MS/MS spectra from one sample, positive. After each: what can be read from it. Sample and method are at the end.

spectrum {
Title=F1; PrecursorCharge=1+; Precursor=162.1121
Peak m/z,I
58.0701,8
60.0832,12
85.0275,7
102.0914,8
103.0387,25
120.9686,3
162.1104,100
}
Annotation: Neutral formula C7H15NO3 ([M+H]+); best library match Carnitine, SMILES C[N+](C)(C)CC(O)CC(=O)[O-]. tR 22 s.
Assigned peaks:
m/z 85.0275 C4H5O2+ acylcarnitine marker
m/z 102.0914 C5H12NO+ loss of C2H4O2
m/z 103.0387 C4H7O3+ loss of C3H9N

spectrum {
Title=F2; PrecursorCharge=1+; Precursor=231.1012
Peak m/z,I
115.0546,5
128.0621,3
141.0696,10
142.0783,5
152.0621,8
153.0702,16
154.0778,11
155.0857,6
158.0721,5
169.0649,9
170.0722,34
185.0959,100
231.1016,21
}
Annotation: Likely formula C14H14O3 ([M+H]+, ion C14H15O3+). tR 25 s.
Assigned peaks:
m/z 115.0546 C9H7+ loss of C5H8O3
m/z 141.0696 C11H9+ loss of C3H6O3
m/z 153.0702 C12H9+ loss of C2H6O3
m/z 154.0778 C12H10+•
m/z 155.0857 C12H11+ loss of C2H4O3
m/z 169.0649 C12H9O+ loss of C2H6O2
m/z 170.0722 C12H10O+•
m/z 185.0959 C13H13O+ loss of CH2O2
m/z 231.1016 C14H15O3+ precursor

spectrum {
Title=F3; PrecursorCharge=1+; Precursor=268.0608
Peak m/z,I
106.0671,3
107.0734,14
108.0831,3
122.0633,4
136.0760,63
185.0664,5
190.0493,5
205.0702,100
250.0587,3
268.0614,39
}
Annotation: Level 3: C10H12F3NO2S | [M+H]+ | Cc1c(OCC(F)(F)F)ccnc1CS(C)=O or isomer. tR 28 s.
Assigned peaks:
m/z 106.0671 C4H9FNO+ loss of C6H4F2OS
m/z 108.0831 C4H11FNO+ loss of C6H2F2OS
m/z 122.0633 C4H12NOS+ loss of C6HF3O
m/z 190.0493 C8H10F2NS+ loss of C2H3FO2
m/z 205.0702 C9H10F3NO+•
m/z 268.0614 C10H13F3NO2S+ precursor

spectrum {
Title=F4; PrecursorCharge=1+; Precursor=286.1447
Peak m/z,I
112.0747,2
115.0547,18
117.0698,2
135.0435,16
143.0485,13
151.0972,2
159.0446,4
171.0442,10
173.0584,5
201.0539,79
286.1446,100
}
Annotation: The ion is C17H20NO3+. tR 38 s.
Assigned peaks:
m/z 115.0547 C9H7+ loss of C8H13NO3
m/z 135.0435 C8H7O2+ loss of C9H13NO
m/z 143.0485 C10H7O+ loss of C7H13NO2
m/z 159.0446 C10H7O2+ loss of C7H13NO
m/z 171.0442 C11H7O2+ loss of C6H13NO
m/z 201.0539 C12H9O3+ loss of C5H11N
m/z 286.1446 C17H20NO3+ precursor

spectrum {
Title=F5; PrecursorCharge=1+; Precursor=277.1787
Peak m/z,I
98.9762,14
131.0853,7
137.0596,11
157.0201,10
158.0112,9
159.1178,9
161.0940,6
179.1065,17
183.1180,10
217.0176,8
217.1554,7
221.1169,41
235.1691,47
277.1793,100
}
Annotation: Likely formula C17H24O3 ([M+H]+, ion C17H25O3+). tR 66 s.
Assigned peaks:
m/z 131.0853 C10H11+ loss of C7H14O3
m/z 137.0596 C8H9O2+ loss of C9H16O
m/z 159.1178 C12H15+ loss of C5H10O3
m/z 179.1065 C11H15O2+ loss of C6H10O
m/z 183.1180 C14H15+ loss of C3H10O3
m/z 221.1169 C13H17O3+ loss of C4H8
m/z 235.1691 C15H23O2+ loss of C2H2O
m/z 277.1793 C17H25O3+ precursor

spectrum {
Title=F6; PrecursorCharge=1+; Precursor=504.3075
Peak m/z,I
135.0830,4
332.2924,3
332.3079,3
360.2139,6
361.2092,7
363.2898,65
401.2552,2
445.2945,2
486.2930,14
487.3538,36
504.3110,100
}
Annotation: Lipid: LPE 20:3 (C25H46NO7P, [M+H]+). The chain is known only by its carbons and double bonds. tR 100 s.
Assigned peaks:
m/z 360.2139 C14H35NO7P+ loss of C11H12
m/z 363.2898 C23H39O3+ loss of C2H8NO4P
m/z 504.3110 C25H47NO7P+ precursor

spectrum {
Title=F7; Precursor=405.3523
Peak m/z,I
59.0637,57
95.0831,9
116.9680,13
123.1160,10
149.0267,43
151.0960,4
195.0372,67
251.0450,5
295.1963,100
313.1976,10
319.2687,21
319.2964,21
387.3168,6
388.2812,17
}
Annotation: Not annotated. tR 176 s.

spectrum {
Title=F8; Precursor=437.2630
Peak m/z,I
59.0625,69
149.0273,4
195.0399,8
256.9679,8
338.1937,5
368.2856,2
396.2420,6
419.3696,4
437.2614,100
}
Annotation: No annotation. tR 196 s.

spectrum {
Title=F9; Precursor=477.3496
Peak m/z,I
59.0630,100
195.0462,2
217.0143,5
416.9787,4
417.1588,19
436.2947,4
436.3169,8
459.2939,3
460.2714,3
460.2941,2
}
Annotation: Unknown. tR 284 s.

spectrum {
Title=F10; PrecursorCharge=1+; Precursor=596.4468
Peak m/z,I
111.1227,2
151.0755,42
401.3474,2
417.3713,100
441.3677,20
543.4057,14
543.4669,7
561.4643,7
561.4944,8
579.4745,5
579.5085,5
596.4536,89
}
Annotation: Likely formula C34H58O7 ([M+NH4]+, ion C34H62NO7+). tR 288 s.
Chance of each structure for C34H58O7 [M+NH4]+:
0.08 Cc1c(OC2OC(CO)C(O)C(O)C2O)cc2c(c1C)OC(C)(CCCC(C)CCCC(C)CCCC(C)C)CC2 (in silico)
0.05 Cc1c(C)c2c(c(C3OC(CO)C(O)C(O)C3O)c1O)CCC(C)(CCCC(C)CCCC(C)CCCC(C)C)O2
0.87 other
Assigned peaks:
m/z 151.0755 C9H11O2+
m/z 417.3713 C28H49O2+ loss of C6H13NO5
m/z 543.4057 C34H55O5+ loss of 2 H2O + NH3
m/z 596.4536 C34H62NO7+ precursor

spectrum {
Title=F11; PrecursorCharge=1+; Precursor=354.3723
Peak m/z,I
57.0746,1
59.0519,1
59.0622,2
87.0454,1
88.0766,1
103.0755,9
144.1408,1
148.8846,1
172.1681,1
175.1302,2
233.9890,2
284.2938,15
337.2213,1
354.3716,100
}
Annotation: Likely formula C23H47NO ([M+H]+, ion C23H48NO+). tR 309 s.
Chance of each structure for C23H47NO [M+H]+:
0.06 CCCCCCCCCCCCCCCCCC(=O)NCC(C)CC (in silico)
0.05 N-(3-methylbutyl)octadecanamide, CCCCCCCCCCCCCCCCCC(=O)NCCC(C)C
0.89 other
Assigned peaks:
m/z 88.0766 C4H10NO+
m/z 284.2938 C18H38NO+ loss of C5H10
m/z 354.3716 C23H48NO+ precursor

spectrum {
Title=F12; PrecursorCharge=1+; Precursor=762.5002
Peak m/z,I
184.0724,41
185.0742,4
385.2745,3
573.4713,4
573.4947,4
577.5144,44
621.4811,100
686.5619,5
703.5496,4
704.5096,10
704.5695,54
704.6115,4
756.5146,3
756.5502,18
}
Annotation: The ion is C43H73NO8P+. tR 350 s.
Assigned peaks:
m/z 184.0724 C5H15NO4P+

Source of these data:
Sample origin: Homo sapiens
Clinical group: bipolar disorder (type I)
Material: fasted plasma
Method: positive mode QTOF
Dataset: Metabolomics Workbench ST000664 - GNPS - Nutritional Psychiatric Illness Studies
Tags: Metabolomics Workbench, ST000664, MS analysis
